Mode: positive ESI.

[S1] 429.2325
strong (>30%): 187.1043 [C8H15N2O3+] 215.1361 [C10H19N2O3+] 217.1171 [C9H17N2O4+]
medium (5-30%): 86.0966 [C5H12N+] 120.0770 129.1014 [C6H13N2O+] 173.1273 [C8H17N2O2+] 183.1447 185.0885 [C8H13N2O3+] 185.1644 [C10H21N2O+] 197.1270 [C10H17N2O2+] 201.1213 [C9H17N2O3+] 216.1379 229.1507 [C11H21N2O3+] 314.1682 [C14H24N3O5+] 330.1651 335.6922 427.2492 427.7214 429.2334 [C19H33N4O7+ precursor]
weak (<5%): 127.0828 169.0551 183.1109 [C9H15N2O2+] 218.1194 315.1690 331.1854 426.6989 426.7242
-> Likely formula C19H32N4O7 ([M+H]+, ion C19H33N4O7+). Estimated probability 0.91. Observed at 2.1 min.
Structure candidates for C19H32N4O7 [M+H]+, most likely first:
CC(C)C(N)C(=O)NC(CC(=O)O)C(=O)N1CCCC1C(=O)NC(C(=O)O)C(C)C (in silico), p=0.06
CC(C)C(NC(=O)C1CCCN1C(=O)C(NC(=O)C(N)CC(=O)O)C(C)C)C(=O)O (in silico), p=0.06
other, p=0.88

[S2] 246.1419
strong (>30%): 86.0948 [C5H12N+] 143.1152 [C7H15N2O+] 171.1106 [C8H15N2O2+ (C2H5NO2 lost)]
medium (5-30%): 75.0505 84.0417 84.0802 [C5H10N+] 102.0387 129.1009 [C6H13N2O+] 130.0850 [C6H12NO2+] 132.1030 142.0295 157.1323 [C8H17N2O+ (C2H3NO3 lost)] 158.9885 166.0836 [C9H12NO2+ (CH8N2O2 lost)] 175.1199 183.0736 [C8H11N2O3+ (C2H9NO lost)] 189.0522 189.1209 [C8H17N2O3+ (C2H3NO lost)] 191.0864 197.0881 199.0859 201.1236 212.0956 215.1386 228.1303 [C10H18N3O3+ (H2O lost)] 229.1169 [C10H17N2O4+ (NH3 lost)] 235.0700 237.1372
-> Likely formula C10H19N3O4 ([M+H]+, ion C10H20N3O4+). Likely class: Carboxylic acids and derivatives. Estimated probability 0.81. Observed at 1.5 min.
Structure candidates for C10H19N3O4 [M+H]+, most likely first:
Gly-Leu-Gly, CC(C)CC(NC(=O)CN)C(=O)NCC(=O)O, p=0.31
Gly-Gly-Ile, CCC(C)C(NC(=O)CNC(=O)CN)C(=O)O, p=0.09
other, p=0.60

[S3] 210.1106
strong (>30%): 136.0741 [C8H10NO+ (C3H6O2 lost)] 210.1112 [C11H16NO3+ precursor]
medium (5-30%): 84.0817 91.0556 110.0672 119.0458 120.0806 [C8H10N+ (C3H6O3 lost)] 121.0632 [C8H9O+ (C3H7NO2 lost)] 121.0837 130.0641 [C9H8N+ (C2H8O3 lost)] 149.0894 151.0727 [C9H11O2+ (C2H5NO lost)] 157.0914 166.0829 [C9H12NO2+ (C2H4O lost)] 167.0384 193.0835 [C11H13O3+ (NH3 lost)]
weak (<5%): 86.0952 [C5H12N+] 147.0414 [C9H7O2+ (C2H9NO lost)] 162.1069 176.1169 186.0654 199.0877 204.1379
-> Likely formula C11H15NO3 ([M+H]+, ion C11H16NO3+). Estimated probability 0.90. Observed at 2.0 min.
Structure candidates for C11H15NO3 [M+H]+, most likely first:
Tyrosine ethyl ester, CCOC(=O)C(N)Cc1ccc(O)cc1, p=0.26
other, p=0.74

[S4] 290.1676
strong (>30%): 86.0960 [C5H12N+] 129.1018 [C6H13N2O+] 143.1164 [C7H15N2O+] 173.1264 [C8H17N2O2+] 201.1204 [C9H17N2O3+ (C3H7NO2 lost)] 272.1629 290.1638
medium (5-30%): 84.0420 [C4H6NO+] 84.0807 [C5H10N+] 87.1001 104.0513 116.0705 [C5H10NO2+] 120.0641 [C4H10NO3+] 120.0790 [C8H10N+] 130.0864 [C6H12NO2+] 132.0785 [C9H10N+] 136.0744 [C8H10NO+] 147.1107 [C6H15N2O2+] 158.0896 [C6H12N3O2+] 159.0738 [C6H11N2O3+] 171.1095 [C8H15N2O2+] 172.1528 175.1158 197.1019 199.1458 200.1456 259.1147 288.1946
-> Likely formula C12H23N3O5 ([M+H]+, ion C12H24N3O5+). Estimated probability 0.95. Observed at 1.6 min.

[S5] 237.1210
strong (>30%): 86.0960 [C5H12N+] 120.0794 [C8H10N+] 166.0842 [C9H12NO2+ (C3H5NO lost)] 237.1203 [C12H17N2O3+ precursor]
medium (5-30%): 84.0793 [C5H10N+] 129.1011 [C6H13N2O+] 130.0860 [C6H12NO2+] 147.1095 167.0857 175.1168 191.1156 [C11H15N2O+ (CH2O2 lost)] 201.1216
weak (<5%): 87.0987 177.1047
-> Likely formula C12H16N2O3 ([M+H]+, ion C12H17N2O3+). Likely class: Carboxylic acids and derivatives. Estimated probability 0.96. Observed at 1.8 min.
Structure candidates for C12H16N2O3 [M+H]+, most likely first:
Ala-phe, CC(N)C(=O)NC(Cc1ccccc1)C(=O)O, p=0.26
beta-Ala-Phe, NCCC(=O)NC(Cc1ccccc1)C(=O)O, p=0.05
2-[[2-(methylamino)acetyl]amino]-3-phenylpropanoic acid, CNCC(=O)NC(Cc1ccccc1)C(=O)O (in silico), p=0.03
other, p=0.66

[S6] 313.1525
strong (>30%): 120.0792 [C8H10N+] 313.1515 [C18H21N2O3+ precursor]
medium (5-30%): 121.0830 166.0820
weak (<5%): 311.1507
-> [M+H]+ of C18H20N2O3: Phe-Phe, NC(Cc1ccccc1)C(=O)NC(Cc1ccccc1)C(=O)O, or an isomer much like it. Likely class: Carboxylic acids and derivatives. Estimated probability 0.92. Observed at 2.8 min.
Structure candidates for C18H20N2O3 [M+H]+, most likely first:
Phe-Phe, NC(Cc1ccccc1)C(=O)NC(Cc1ccccc1)C(=O)O, p=0.92
other, p=0.08

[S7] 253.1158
strong (>30%): 120.0786 [C8H10N+] 166.0839 [C9H12NO2+ (C3H5NO2 lost)] 253.1156 [C12H17N2O4+ precursor]
medium (5-30%): 84.0799 [C5H10N+] 86.0954 [C5H12N+] 129.0993 136.0740 [C8H10NO+] 147.1118 167.0861 199.1778 207.1109 [C11H15N2O2+ (CH2O2 lost)] 235.1058 [C12H15N2O3+ (H2O lost)]
weak (<5%): 87.0991 121.0812 130.0838 [C6H12NO2+] 208.1126
-> Level 3: C12H16N2O4 | [M+H]+ | Ser-phe or isomer | NC(CO)C(=O)NC(Cc1ccccc1)C(=O)O. Belongs to Organic acids and derivatives > Carboxylic acids and derivatives. Observed at 1.7 min.

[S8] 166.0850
strong (>30%): 120.0792 [C8H10N+ (CH2O2 lost)] 166.0854 [C9H12NO2+ precursor]
medium (5-30%): 84.9593
-> Composition C9H12NO2+; not identified further. Estimated probability 1.00. Observed at 1.0 min.
Structure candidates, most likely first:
Cinnamic acid, O=C(O)C=Cc1ccccc1 as [M+NH4]+, p=0.26
Phenylalanine, NC(Cc1ccccc1)C(=O)O as [M+H]+, p=0.09
other, p=0.65

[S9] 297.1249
strong (>30%): 120.0795 [C8H10N+]
medium (5-30%): 86.0967 [C5H12N+] 104.0513 [C4H10NS+] 129.1001 147.1128 150.0569 [C5H12NO2S+] 201.1198 297.1272 [C14H21N2O3S+ precursor]
weak (<5%): 121.0847 136.0750 [C8H10NO+]
-> [M+H]+ of C14H20N2O3S. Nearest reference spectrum H-Phe-Met-OH, CSCCC(NC(=O)C(N)Cc1ccccc1)C(=O)O; the fit is partial, so an isomer is as likely. Class: Organic acids and derivatives / Carboxylic acids and derivatives. Observed at 2.3 min.

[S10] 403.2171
strong (>30%): 84.0797 [C5H10N+] 86.0955 [C5H12N+] 147.0754 [C5H11N2O3+] 185.1618 [C10H21N2O+] 187.1060 [C8H15N2O3+] 191.1009 [C7H15N2O4+] 213.1562 [C11H21N2O2+] 215.1379 [C10H19N2O3+] 217.1536 [C10H21N2O3+] 272.1212 [C11H18N3O5+] 286.1399 394.1816 401.2369 403.2160 [C17H31N4O7+ precursor]
medium (5-30%): 110.0703 [C5H8N3+] 120.0786 [C8H10N+] 129.0992 136.0723 159.0736 [C6H11N2O3+] 159.0918 173.0891 [C7H13N2O3+] 187.0701 [C7H11N2O4+] 197.1241 [C5H17N4O4+] 203.1346 243.1327 [C11H19N2O4+] 261.1447 401.1910 401.7055
-> Composition C17H31N4O7+; not identified further. Another ion of the same compound would help confirm this. Estimated probability 0.92. Observed at 2.0 min.

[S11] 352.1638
strong (>30%): 120.0788 [C8H10N+] 188.0680 [C11H10NO2+] 352.1630 [C20H22N3O3+ precursor]
medium (5-30%): 86.0969 [C5H12N+] 116.0701 [C5H10NO2+] 121.0827 146.0589 [C9H8NO+] 191.1131 205.0956 [C11H13N2O2+]
weak (<5%): 118.0625 [C8H8N+] 129.1014 [C6H13N2O+] 189.0709 211.1392
-> Level 3: C20H21N3O3 | [M+H]+ | H-phe-trp-oh or isomer | NC(Cc1ccccc1)C(=O)NC(Cc1c[nH]c2ccccc12)C(=O)O. Class: Organic acids and derivatives > Carboxylic acids and derivatives. Observed at 3.0 min.

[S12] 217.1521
strong (>30%): 200.1255 [C10H18NO3+ (NH3 lost)] 217.1523 [C10H21N2O3+ precursor]
medium (5-30%): 84.0802 [C5H10N+] 86.0954 [C5H12N+] 100.0740 [C5H10NO+] 116.0674 119.0480 [C8H7O+ (C2H14N2O2 lost)] 120.0789 [C8H10N+ (C2H11NO3 lost)] 129.1019 [C6H13N2O+ (C4H8O2 lost)] 136.0745 [C8H10NO+ (C2H11NO2 lost)] 154.1212 [C9H16NO+ (CH5NO2 lost)] 156.0745 173.9848 175.1173 192.9743
weak (<5%): 84.0427 [C4H6NO+] 91.0530 [C7H7+] 104.0545 110.0706 112.0850 118.0831 145.1207 [C8H17O2+ (C2H4N2O lost)] 155.1268 155.9697 201.1297 202.1348 208.1095 215.1369
-> Likely formula C10H20N2O3 ([M+H]+, ion C10H21N2O3+). Likely class: Carboxylic acids and derivatives. Estimated probability 0.95. Observed at 1.6 min.
Structure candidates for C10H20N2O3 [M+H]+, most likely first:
2-(5-aminopentanoylamino)-3-methylbutanoic acid, CC(C)C(NC(=O)CCCCN)C(=O)O, p=0.34
other, p=0.66

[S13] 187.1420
strong (>30%): 86.0954 [C5H12N+] 147.1109 [C6H15N2O2+ (C3H4 lost)] 187.1422 [C9H19N2O2+ precursor]
medium (5-30%): 84.0802 [C5H10N+] 87.0968 129.1004 [C6H13N2O+ (C3H6O lost)] 130.0844 [C6H12NO2+ (C3H7N lost)]
weak (<5%): 170.0589
-> Composition C9H19N2O2+; not identified further. Estimated probability 0.97. Observed at 1.6 min.

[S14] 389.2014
strong (>30%): 86.0958 [C5H12N+] 129.0996 [C6H13N2O+] 132.1005 [C6H14NO2+] 136.0743 [C8H10NO+] 244.1620 [C11H22N3O3+] 371.1906 [C16H27N4O6+ (H2O lost)] 389.2014 [C16H29N4O7+ precursor]
medium (5-30%): 84.0449 [C4H6NO+] 84.0796 [C5H10N+] 110.0696 [C5H8N3+] 129.0631 [C5H9N2O2+] 130.0489 [C5H8NO3+] 147.0748 [C5H11N2O3+] 147.1106 [C6H15N2O2+] 167.0786 [C8H11N2O2+] 186.0881 187.1039 201.1191 212.1023 230.1138 [C14H16NO2+] 241.0791 [C10H13N2O5+] 243.1320 [C11H19N2O4+] 258.1045 [C10H16N3O5+] 300.1492 372.1849 386.7039 387.2146 387.2905
-> Likely formula C16H28N4O7 ([M+H]+, ion C16H29N4O7+). Estimated probability 0.97. Observed at 1.9 min.

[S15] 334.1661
strong (>30%): 240.1573 [C13H22NO3+ (C2H6O2S lost)] 288.1610 [C14H26NO3S+ (CH2O2 lost)] 334.1660 [C15H28NO5S+ precursor]
medium (5-30%): 86.0955 [C5H12N+] 110.0701 116.0703 [C5H10NO2+] 120.0794 [C8H10N+] 129.1008 133.0303 [C5H9O2S+] 136.0602 [C4H10NO4+] 143.1173 145.0944 159.0886 166.0831 [C9H12NO2+] 169.1003 [C13H13+] 171.1099 177.0988 194.1503 [C12H20NO+] 205.0941 222.1477 [C13H20NO2+] 241.1588 270.1504 [C14H24NO2S+ (CH2O2 + H2O lost)] 302.1749 319.1147 319.1796 332.2258
weak (<5%): 115.0519 [C9H7+] 189.1211
-> Likely formula C15H27NO5S ([M+H]+, ion C15H28NO5S+). Likely class: Carboxylic acids and derivatives. Estimated probability 0.91. Observed at 2.9 min.
Structure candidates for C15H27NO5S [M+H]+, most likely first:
CSCCC(NC(=O)CCCCCCCCC(=O)O)C(=O)O (in silico), p=0.16
other, p=0.84

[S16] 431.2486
strong (>30%): 86.0957 [C5H12N+] 120.0788 [C8H10N+] 129.1003 [C6H13N2O+] 201.1207 [C9H17N2O3+] 203.1353 [C9H19N2O3+] 215.1363 [C10H19N2O3+] 229.1161 [C10H17N2O4+] 229.1518 [C11H21N2O3+] 429.2635 431.2473 [C19H35N4O7+ precursor]
medium (5-30%): 84.0806 [C5H10N+] 110.0706 [C5H8N3+] 116.0683 132.0993 136.0735 [C8H10NO+] 159.0889 [C10H11N2+] 173.1247 175.0840 [C10H11N2O+] 183.1116 [C9H15N2O2+] 205.0970 [C11H13N2O2+] 219.1311 [C9H19N2O4+] 235.1018 [C7H15N4O5+] 243.1280 [C6H19N4O6+] 261.1391 300.1550 314.2094 342.2019 420.2083
-> Likely formula C19H34N4O7 ([M+H]+, ion C19H35N4O7+). Estimated probability 0.94. Observed at 2.6 min.

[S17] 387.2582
strong (>30%): 86.0955 [C5H12N+] 143.1170 [C7H15N2O+] 171.1110 [C8H15N2O2+] 217.1518 [C10H21N2O3+] 270.1794 [C13H24N3O3+] 387.2576 [C18H35N4O5+ precursor]
medium (5-30%): 116.0689 [C5H10NO2+] 120.0807 [C8H10N+] 129.0997 [C6H13N2O+] 136.0721 147.1114 [C6H15N2O2+] 159.0742 [C6H11N2O3+] 173.1239 187.1391 201.1207 [C9H17N2O3+] 215.1349 [C10H19N2O3+] 218.1547 231.1665 [C11H23N2O3+] 254.1499 258.1444 271.1850 272.1590 [C12H22N3O4+] 385.2349
weak (<5%): 213.1562 [C11H21N2O2+] 225.1558 [C12H21N2O2+] 240.1375 [C16H18NO+] 369.2450 [C18H33N4O4+ (H2O lost)] 385.1737
-> Likely formula C18H34N4O5 ([M+H]+, ion C18H35N4O5+). Likely class: Polypeptides. Estimated probability 0.98. Observed at 2.3 min.

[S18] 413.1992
strong (>30%): 187.1058 [C8H15N2O3+] 413.1992
medium (5-30%): 126.0544 [C6H8NO2+] 129.0981 136.0741 [C8H10NO+] 137.0438 144.0612 147.1115 [C6H15N2O2+] 155.0787 [C7H11N2O2+] 181.0927 188.1106 199.1054 [C9H15N2O3+] 204.0853 [C8H14NO5+] 209.0901 [C10H13N2O3+] 227.0995 [C10H15N2O4+] 228.1022 250.1236 251.1305 [C8H19N4O5+] 295.0994 [C12H15N4O5+] 315.1360 316.1463 [C13H22N3O6+ (C5H7NO lost)] 356.6858 366.1343 411.1960
weak (<5%): 130.0845 [C6H12NO2+] 138.0522 186.0731 [C8H12NO4+] 200.1023
-> Likely formula C18H28N4O7 ([M+H]+, ion C18H29N4O7+). Estimated probability 0.93. Observed at 1.5 min.
Structure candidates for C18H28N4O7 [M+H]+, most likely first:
CC(NC(=O)C1CCCN1C(=O)C(CCC(=O)O)NC(=O)C1CCCN1)C(=O)O (in silico), p=0.16
other, p=0.84

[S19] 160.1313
strong (>30%): 86.0957 [C5H12N+ (C3H6O2 lost)] 160.1311 [C8H18NO2+ precursor]
medium (5-30%): 87.0989 114.1267 [C7H16N+ (CH2O2 lost)]
-> Composition C8H18NO2+; not identified further. Estimated probability 1.00. Observed at 2.2 min.

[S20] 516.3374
strong (>30%): 86.0944 [C5H12N+] 143.1160 [C7H15N2O+] 171.1105 [C8H15N2O2+] 215.1384 [C10H19N2O3+] 233.1487 [C10H21N2O4+] 284.1952 [C14H26N3O3+] 385.2421 516.3376 [C24H46N5O7+ precursor]
medium (5-30%): 87.0984 120.0807 [C8H10N+] 129.1014 [C6H13N2O+] 132.0991 169.1291 187.1441 [C9H19N2O2+] 199.1813 213.1192 239.1782 [C18H23+] 243.1337 256.2017 300.1091 301.1588 [C15H25O6+] 328.2162 [C11H30N5O6+] 346.2302 [C16H32N3O5+] 432.2475 498.3258 [C24H44N5O6+ (H2O lost)] 513.2618 514.2338 514.3472
-> Likely formula C24H45N5O7 ([M+H]+, ion C24H46N5O7+). Likely class: Carboxylic acids and derivatives. Estimated probability 0.90. Observed at 3.6 min.

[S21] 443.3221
strong (>30%): 86.0956 [C5H12N+] 120.0788 [C8H10N+] 185.1633 [C10H21N2O+] 213.1589 [C11H21N2O2+] 231.1687 [C11H23N2O3+] 326.2417 [C17H32N3O3+] 443.3227 [C22H43N4O5+ precursor]
medium (5-30%): 110.0690 [C5H8N3+] 118.0868 129.1008 [C6H13N2O+] 136.0723 159.0910 [C10H11N2+] 186.0857 [C7H12N3O3+] 199.1452 [C15H19+] 199.1782 [C11H23N2O+] 201.1186 214.1621 215.1361 [C10H19N2O3+] 227.1753 229.1144 [C10H17N2O4+] 229.1495 272.1647 277.1203 277.1473 [C10H21N4O5+] 311.1305 327.2397 [C21H31N2O+] 330.1520 441.3043
-> Likely formula C22H42N4O5 ([M+H]+, ion C22H43N4O5+). Estimated probability 0.95. Observed at 3.2 min.

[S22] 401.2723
strong (>30%): 86.0954 [C5H12N+] 229.1523 [C11H21N2O3+] 401.2715 [C19H37N4O5+ precursor]
medium (5-30%): 84.0797 [C5H10N+] 116.0687 [C5H10NO2+] 129.1034 143.1173 [C7H15N2O+] 157.0951 [C7H13N2O2+] 157.1303 171.1102 [C8H15N2O2+] 201.1191 230.1507 231.1681 [C11H23N2O3+] 245.1842 [C12H25N2O3+] 270.1800 284.1976 285.2032 399.2099 399.2529
weak (<5%): 120.0773 136.0759 [C8H10NO+] 144.1195 159.1095 175.1169 [C6H15N4O2+] 184.1069 [C8H14N3O2+] 185.0865 286.1841 343.8745
-> Likely formula C19H36N4O5 ([M+H]+, ion C19H37N4O5+). Estimated probability 0.93. Observed at 3.0 min.

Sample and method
Source: Mus musculus
Acquired on: maXis
Preparation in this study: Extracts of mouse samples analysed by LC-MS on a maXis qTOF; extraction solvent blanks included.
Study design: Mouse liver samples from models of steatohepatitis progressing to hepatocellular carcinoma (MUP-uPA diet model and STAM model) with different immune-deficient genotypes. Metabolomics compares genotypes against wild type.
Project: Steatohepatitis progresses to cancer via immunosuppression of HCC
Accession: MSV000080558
